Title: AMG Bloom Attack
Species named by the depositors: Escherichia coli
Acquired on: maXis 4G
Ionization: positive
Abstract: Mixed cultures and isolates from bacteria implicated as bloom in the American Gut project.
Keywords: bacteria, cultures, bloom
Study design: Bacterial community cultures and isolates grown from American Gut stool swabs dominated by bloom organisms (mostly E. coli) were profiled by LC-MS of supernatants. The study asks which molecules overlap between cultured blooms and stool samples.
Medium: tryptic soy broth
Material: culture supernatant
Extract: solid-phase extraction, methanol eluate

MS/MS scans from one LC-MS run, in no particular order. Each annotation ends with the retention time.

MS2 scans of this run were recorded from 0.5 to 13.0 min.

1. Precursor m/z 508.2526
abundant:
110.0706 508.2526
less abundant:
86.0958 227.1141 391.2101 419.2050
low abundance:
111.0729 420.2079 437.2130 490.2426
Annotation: C22H34N7O7+; most likely C22H33N7O7 as [M+H]+. No structure assigned. Observed at 1.6 min.
Ranked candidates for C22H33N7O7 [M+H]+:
  CCC(C)C(NC(=O)CNC(=O)C1CCC(=O)N1)C(=O)NC(Cc1cnc[nH]1)C(=O)NC(C)C(=O)O (in silico), p=0.21
  something else, p=0.79
Peak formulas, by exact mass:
  86.0958 = C5H12N+
  110.0706 = C5H8N3+
  227.1141 = C9H15N4O3+
  437.2130 = C19H29N6O6+
  508.2526 = C22H34N7O7+ precursor

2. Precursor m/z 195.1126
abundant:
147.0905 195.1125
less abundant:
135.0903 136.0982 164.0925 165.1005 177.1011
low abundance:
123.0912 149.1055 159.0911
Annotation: The ion is C10H15N2O2+. Observed at 2.0 min.
Peak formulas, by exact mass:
  123.0912 = C7H11N2+
  135.0903 = C8H11N2+
  136.0982 = C8H12N2+•
  147.0905 = C9H11N2+
  159.0911 = C10H11N2+
  177.1011 = C10H13N2O+
  195.1125 = C10H15N2O2+ precursor

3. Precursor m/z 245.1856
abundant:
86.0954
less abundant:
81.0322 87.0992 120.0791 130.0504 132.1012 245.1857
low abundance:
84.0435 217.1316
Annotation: Tentative: Leucylleucine (C12H24N2O3, [M+H]+), CC(C)CC(N)C(=O)NC(CC(C)C)C(=O)O, or a close isomer. The isomer H-Leu-Ile-OH (CCC(C)C(NC(=O)C(N)CC(C)C)C(=O)O) fits about as well. Observed at 2.0 min.
Peak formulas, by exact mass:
  86.0954 = C5H12N+
  132.1012 = C6H14NO2+
  245.1857 = C12H25N2O3+ precursor

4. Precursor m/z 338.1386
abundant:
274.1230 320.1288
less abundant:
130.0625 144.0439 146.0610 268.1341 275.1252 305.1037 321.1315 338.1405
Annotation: The ion is C20H20NO4+. Observed at 3.3 min.
Peak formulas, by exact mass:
  144.0439 = C9H6NO+
  268.1341 = C17H18NO2+
  274.1230 = C19H16NO+
  305.1037 = C19H15NO3+•
  320.1288 = C20H18NO3+
  338.1405 = C20H20NO4+ precursor

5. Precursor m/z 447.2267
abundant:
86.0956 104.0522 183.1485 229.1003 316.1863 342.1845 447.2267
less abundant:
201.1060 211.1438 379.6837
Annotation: C19H35N4O6S+; most likely C19H34N4O6S as [M+H]+. No structure assigned. Observed at 1.8 min.
Ranked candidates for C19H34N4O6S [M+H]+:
  CSCCC(N)C(=O)N1CCCC1C(=O)NC(CC(C)C)C(=O)NC(CO)C(=O)O (in silico), p=0.08
  CCC(C)C(NC(=O)C1CCCN1C(=O)C(N)CCSC)C(=O)NC(CO)C(=O)O (in silico), p=0.07
  something else, p=0.85
Peak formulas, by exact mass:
  86.0956 = C5H12N+
  104.0522 = C4H10NS+
  183.1485 = C10H19N2O+
  201.1060 = C9H17N2OS+
  211.1438 = C11H19N2O2+
  316.1863 = C14H26N3O5+
  342.1845 = C16H28N3O3S+
  447.2267 = C19H35N4O6S+ precursor

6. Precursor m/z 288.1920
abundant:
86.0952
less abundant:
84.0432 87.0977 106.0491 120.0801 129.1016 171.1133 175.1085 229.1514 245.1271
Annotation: C13H26N3O4+; most likely C13H25N3O4 as [M+H]+. No structure assigned. Class: Polypeptides. Observed at 1.7 min.
Ranked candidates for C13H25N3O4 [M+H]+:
  Leu-Gly-Val, CC(C)CC(N)C(=O)NCC(=O)NC(C(=O)O)C(C)C, p=0.28
  Ile-Gly-Val, CCC(C)C(N)C(=O)NCC(=O)NC(C(=O)O)C(C)C, p=0.17
  something else, p=0.55
Peak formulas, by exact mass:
  84.0432 = C4H6NO+
  86.0952 = C5H12N+
  106.0491 = C3H8NO3+
  120.0801 = C8H10N+
  129.1016 = C6H13N2O+
  171.1133 = C8H15N2O2+

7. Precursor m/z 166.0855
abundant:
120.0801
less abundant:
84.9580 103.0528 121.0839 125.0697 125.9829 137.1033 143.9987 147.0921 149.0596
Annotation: The ion is C9H12NO2+. Observed at 4.7 min.
Ranked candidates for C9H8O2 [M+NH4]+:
  Cinnamic acid, O=C(O)C=Cc1ccccc1, p=0.25
  something else, p=0.75
Peak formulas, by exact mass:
  103.0528 = C8H7+
  120.0801 = C8H10N+
  149.0596 = C9H9O2+

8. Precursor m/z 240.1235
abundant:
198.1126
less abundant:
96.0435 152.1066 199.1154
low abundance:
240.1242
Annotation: C12H18NO4+; most likely C12H17NO4 as [M+H]+. No structure assigned. Observed at 3.3 min.
Peak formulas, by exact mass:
  96.0435 = C5H6NO+
  152.1066 = C9H14NO+
  198.1126 = C10H16NO3+
  240.1242 = C12H18NO4+ precursor

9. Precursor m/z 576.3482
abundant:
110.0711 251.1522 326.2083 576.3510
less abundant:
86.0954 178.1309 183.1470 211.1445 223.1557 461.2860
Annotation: C28H46N7O6+; most likely C28H45N7O6 as [M+H]+. No structure assigned. Observed at 11.2 min.
Ranked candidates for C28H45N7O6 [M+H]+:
  CC(C)CC(NC(=O)C1CCCN1C(=O)C(CC(C)C)NC(=O)C(N)Cc1cnc[nH]1)C(=O)N1CCCC1C(=O)O, p=0.13
  CCC(C)C(NC(=O)C1CCCN1C(=O)C(NC(=O)C(N)Cc1cnc[nH]1)C(C)CC)C(=O)N1CCCC1C(=O)O (in silico), p=0.04
  CCC(C)C(NC(=O)C(N)Cc1cnc[nH]1)C(=O)N1CCCC1C(=O)NC(CC(C)C)C(=O)N1CCCC1C(=O)O (in silico), p=0.03
  something else, p=0.80
Peak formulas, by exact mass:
  86.0954 = C5H12N+
  110.0711 = C5H8N3+
  211.1445 = C11H19N2O2+
  251.1522 = C17H19N2+
  576.3510 = C28H46N7O6+ precursor

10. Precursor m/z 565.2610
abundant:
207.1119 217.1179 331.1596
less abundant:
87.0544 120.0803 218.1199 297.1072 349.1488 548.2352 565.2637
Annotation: C25H37N6O9+; most likely C25H36N6O9 as [M+H]+. No structure assigned. Observed at 2.0 min.
Ranked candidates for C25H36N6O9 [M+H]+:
  CC(O)C(NC(=O)C1CCCN1C(=O)C(CC(N)=O)NC(=O)C(Cc1ccccc1)NC(=O)C(N)CO)C(=O)O (in silico), p=0.20
  something else, p=0.80
Peak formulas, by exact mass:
  87.0544 = C3H7N2O+
  120.0803 = C8H10N+
  207.1119 = C11H15N2O2+
  331.1596 = C13H23N4O6+
  548.2352 = C25H34N5O9+
  565.2637 = C25H37N6O9+ precursor

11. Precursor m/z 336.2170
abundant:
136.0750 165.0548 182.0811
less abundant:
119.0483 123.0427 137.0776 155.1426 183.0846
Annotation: C10:0 N-Acyl Tyrosine, C19H29NO4, [M+H]+, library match (level 2). SMILES CCCCCCCCCC(=O)NC(Cc1ccc(O)cc1)C(=O)O. Observed at 3.8 min.
Peak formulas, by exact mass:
  119.0483 = C8H7O+
  123.0427 = C7H7O2+
  136.0750 = C8H10NO+ tyrosine immonium
  155.1426 = C10H19O+ (*C(=O)CCCCCCCCC)
  165.0548 = C9H9O3+ (*C(Cc1ccc(O)cc1)C(=O)O)
  182.0811 = C9H12NO3+ (*NC(Cc1ccc(O)cc1)C(=O)O)

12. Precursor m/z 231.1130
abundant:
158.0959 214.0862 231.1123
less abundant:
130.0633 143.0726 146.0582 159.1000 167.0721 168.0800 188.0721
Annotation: [M+H]+ of C13H14N2O2. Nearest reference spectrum Tetrahydroharman-3-carboxylic acid, CC1NC(C(=O)O)Cc2c1[nH]c1ccccc21; the fit is partial, so an isomer is as likely. Observed at 2.0 min.
Peak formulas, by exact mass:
  143.0726 = C10H9N+•
  158.0959 = C11H12N+
  168.0800 = C12H10N+
  214.0862 = C13H12NO2+
  231.1123 = C13H15N2O2+ precursor

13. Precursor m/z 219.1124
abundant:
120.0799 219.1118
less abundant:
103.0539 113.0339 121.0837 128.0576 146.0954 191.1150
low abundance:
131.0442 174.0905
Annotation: C12H15N2O2+; most likely C12H14N2O2 as [M+H]+. No structure assigned. Observed at 2.0 min.
Ranked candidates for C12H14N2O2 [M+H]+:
  Cyclo(L-Phe-Ala), CC1NC(=O)C(Cc2ccccc2)NC1=O, p=0.52
  something else, p=0.48
Peak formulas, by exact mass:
  103.0539 = C8H7+
  113.0339 = C4H5N2O2+
  120.0799 = C8H10N+
  146.0954 = C10H12N+
  174.0905 = C11H12NO+
  219.1118 = C12H15N2O2+ precursor

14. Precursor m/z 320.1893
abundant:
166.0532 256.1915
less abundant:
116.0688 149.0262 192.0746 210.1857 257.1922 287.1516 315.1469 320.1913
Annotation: C15H30NO4S+; most likely C15H29NO4S as [M+H]+. No structure assigned. Observed at 3.3 min.
Ranked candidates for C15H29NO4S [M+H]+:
  2-(decanoylamino)-4-methylsulfinylbutanoic acid, CCCCCCCCCC(=O)NC(CCS(C)=O)C(=O)O (in silico), p=0.16
  something else, p=0.84
Peak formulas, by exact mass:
  149.0262 = C5H9O3S+
  166.0532 = C5H12NO3S+
  210.1857 = C13H24NO+
  256.1915 = C14H26NO3+
  320.1913 = C15H30NO4S+ precursor

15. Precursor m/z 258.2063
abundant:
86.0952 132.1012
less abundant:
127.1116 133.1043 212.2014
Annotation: C14H28NO3+; most likely C14H27NO3 as [M+H]+. No structure assigned. Class: Carboxylic acids and derivatives. Observed at 3.8 min.
Ranked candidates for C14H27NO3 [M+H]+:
  Leu-C8:0, CCCCCCCC(=O)NC(CC(C)C)C(=O)O, p=0.14
  3-methyl-2-(octanoylamino)pentanoic acid, CCCCCCCC(=O)NC(C(=O)O)C(C)CC (in silico), p=0.06
  something else, p=0.80
Peak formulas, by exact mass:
  86.0952 = C5H12N+
  127.1116 = C8H15O+
  132.1012 = C6H14NO2+
  212.2014 = C13H26NO+

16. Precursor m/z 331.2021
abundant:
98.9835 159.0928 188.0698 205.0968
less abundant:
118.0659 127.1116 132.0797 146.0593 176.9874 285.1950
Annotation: C19H27N2O3+; most likely C19H26N2O3 as [M+H]+. No structure assigned. Observed at 3.7 min.
Ranked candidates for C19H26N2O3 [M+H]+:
  Trp-C8:0, CCCCCCCC(=O)NC(Cc1c[nH]c2ccccc12)C(=O)O, p=0.30
  something else, p=0.70
Peak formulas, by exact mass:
  127.1116 = C8H15O+
  132.0797 = C9H10N+
  146.0593 = C9H8NO+
  188.0698 = C11H10NO2+
  205.0968 = C11H13N2O2+
  285.1950 = C18H25N2O+

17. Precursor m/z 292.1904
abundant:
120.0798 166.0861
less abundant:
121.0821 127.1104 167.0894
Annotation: Level 2: Phe-C8:0 | C17H25NO3 | [M+H]+ | CCCCCCCC(=O)NC(Cc1ccccc1)C(=O)O. Observed at 3.8 min.
Peak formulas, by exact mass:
  120.0798 = C8H10N+ phenylalanine immonium
  127.1104 = C8H15O+ (*C(=O)CCCCCCC)
  166.0861 = C9H12NO2+ (*NC(Cc1ccccc1)C(=O)O)

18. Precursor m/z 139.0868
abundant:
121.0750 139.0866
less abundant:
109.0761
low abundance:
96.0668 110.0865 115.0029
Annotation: C7H11N2O+; most likely C7H10N2O as [M+H]+. No structure assigned. Observed at 3.9 min.
Ranked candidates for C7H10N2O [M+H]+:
  2-(3-methylpyrazin-2-yl)ethanol, Cc1nccnc1CCO, p=0.23
  2-(6-methylpyrazin-2-yl)ethanol, Cc1cncc(CCO)n1, p=0.21
  2-(5-methylpyrazin-2-yl)ethanol, Cc1cnc(CCO)cn1, p=0.05
  3-(2-methyl-1H-imidazol-5-yl)prop-2-en-1-ol, Cc1ncc(C=CCO)[nH]1, p=0.03
  something else, p=0.48
Peak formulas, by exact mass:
  109.0761 = C6H9N2+
  121.0750 = C7H9N2+
  139.0866 = C7H11N2O+ precursor

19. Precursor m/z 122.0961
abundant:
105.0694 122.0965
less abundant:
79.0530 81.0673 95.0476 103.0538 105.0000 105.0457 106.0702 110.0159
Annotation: The ion is C8H12N+. Observed at 4.0 min.
Peak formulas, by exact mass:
  79.0530 = C6H7+
  105.0694 = C8H9+
  122.0965 = C8H12N+ precursor

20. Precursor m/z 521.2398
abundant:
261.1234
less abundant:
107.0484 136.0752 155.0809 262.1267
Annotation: The ion is C28H33N4O6+. Observed at 1.4 min.
Peak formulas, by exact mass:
  107.0484 = C7H7O+
  136.0752 = C8H10NO+
  155.0809 = C7H11N2O2+
  261.1234 = C14H17N2O3+

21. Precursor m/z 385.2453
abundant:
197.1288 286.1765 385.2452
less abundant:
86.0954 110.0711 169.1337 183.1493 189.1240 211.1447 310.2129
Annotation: C18H33N4O5+; most likely C18H32N4O5 as [M+H]+. No structure assigned. Observed at 1.6 min.
Ranked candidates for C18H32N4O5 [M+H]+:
  CC(C)CC(NC(=O)C1CCCN1C(=O)C(N)C(C)C)C(=O)NCC(=O)O (in silico), p=0.15
  CCC(C)C(NC(=O)C1CCCN1C(=O)C(N)C(C)C)C(=O)NCC(=O)O (in silico), p=0.04
  something else, p=0.81
Peak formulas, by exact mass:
  86.0954 = C5H12N+
  110.0711 = C5H8N3+
  169.1337 = C9H17N2O+
  183.1493 = C10H19N2O+
  189.1240 = C8H17N2O3+
  197.1288 = C10H17N2O2+
  211.1447 = C11H19N2O2+
  385.2452 = C18H33N4O5+ precursor

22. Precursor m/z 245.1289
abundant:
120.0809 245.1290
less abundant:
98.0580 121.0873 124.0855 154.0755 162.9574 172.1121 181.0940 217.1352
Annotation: C14H17N2O2+; most likely C14H16N2O2 as [M+H]+. No structure assigned. Observed at 12.0 min.
Ranked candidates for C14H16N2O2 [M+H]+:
  cyclo(L-Phe-D-Pro), O=C1NC(Cc2ccccc2)C(=O)N2CCCC12, p=0.10
  something else, p=0.90
Peak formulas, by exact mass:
  120.0809 = C8H10N+
  121.0873 = C8H11N+•
  172.1121 = C12H14N+
  245.1290 = C14H17N2O2+ precursor

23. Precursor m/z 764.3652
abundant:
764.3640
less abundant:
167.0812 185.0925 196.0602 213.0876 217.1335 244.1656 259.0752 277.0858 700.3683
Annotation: C35H54N7O10S+; most likely C35H53N7O10S as [M+H]+. No structure assigned. Observed at 2.0 min.
Ranked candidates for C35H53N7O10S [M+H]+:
  CS(=O)CCC(NC(=O)C(N)CCC(=O)O)C(=O)N1CCCC1C(=O)NC(Cc1ccccc1)C(=O)N1CCCC1C(=O)NC(CCCCN)C(=O)O (in silico), p=0.23
  something else, p=0.77
Peak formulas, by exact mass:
  167.0812 = C8H11N2O2+
  185.0925 = C8H13N2O3+
  217.1335 = C13H17N2O+
  244.1656 = C11H22N3O3+
  764.3640 = C35H54N7O10S+ precursor

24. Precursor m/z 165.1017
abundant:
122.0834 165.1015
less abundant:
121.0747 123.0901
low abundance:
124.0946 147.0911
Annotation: C9H13N2O+; most likely C9H12N2O as [M+H]+. No structure assigned. Observed at 1.9 min.
Peak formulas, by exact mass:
  121.0747 = C7H9N2+
  122.0834 = C7H10N2+•
  147.0911 = C9H11N2+
  165.1015 = C9H13N2O+ precursor

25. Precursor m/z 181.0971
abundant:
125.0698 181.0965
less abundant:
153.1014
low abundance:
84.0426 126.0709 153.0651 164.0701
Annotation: The ion is C9H13N2O2+. Possibly formed in the source. Observed at 1.8 min.
Peak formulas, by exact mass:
  125.0698 = C6H9N2O+
  153.0651 = C7H9N2O2+
  153.1014 = C8H13N2O+
  164.0701 = C9H10NO2+
  181.0965 = C9H13N2O2+ precursor

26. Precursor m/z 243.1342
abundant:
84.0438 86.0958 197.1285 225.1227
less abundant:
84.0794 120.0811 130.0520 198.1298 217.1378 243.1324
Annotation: C11H19N2O4+; most likely C11H18N2O4 as [M+H]+. No structure assigned. Observed at 2.0 min.
Ranked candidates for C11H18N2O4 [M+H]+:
  CC(C)CC1NC(=O)C(CCC(=O)O)NC1=O, p=0.38
  Pyroglutamylleucine, CC(C)CC(NC(=O)C1CCC(=O)N1)C(=O)O, p=0.06
  3-(5-butan-2-yl-3,6-dioxopiperazin-2-yl)propanoic acid, CCC(C)C1NC(=O)C(CCC(=O)O)NC1=O, p=0.06
  something else, p=0.50
Peak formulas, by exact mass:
  84.0438 = C4H6NO+
  84.0794 = C5H10N+
  86.0958 = C5H12N+
  120.0811 = C8H10N+
  130.0520 = C8H6N2+•
  197.1285 = C10H17N2O2+
  225.1227 = C11H17N2O3+
  243.1324 = C11H19N2O4+ precursor
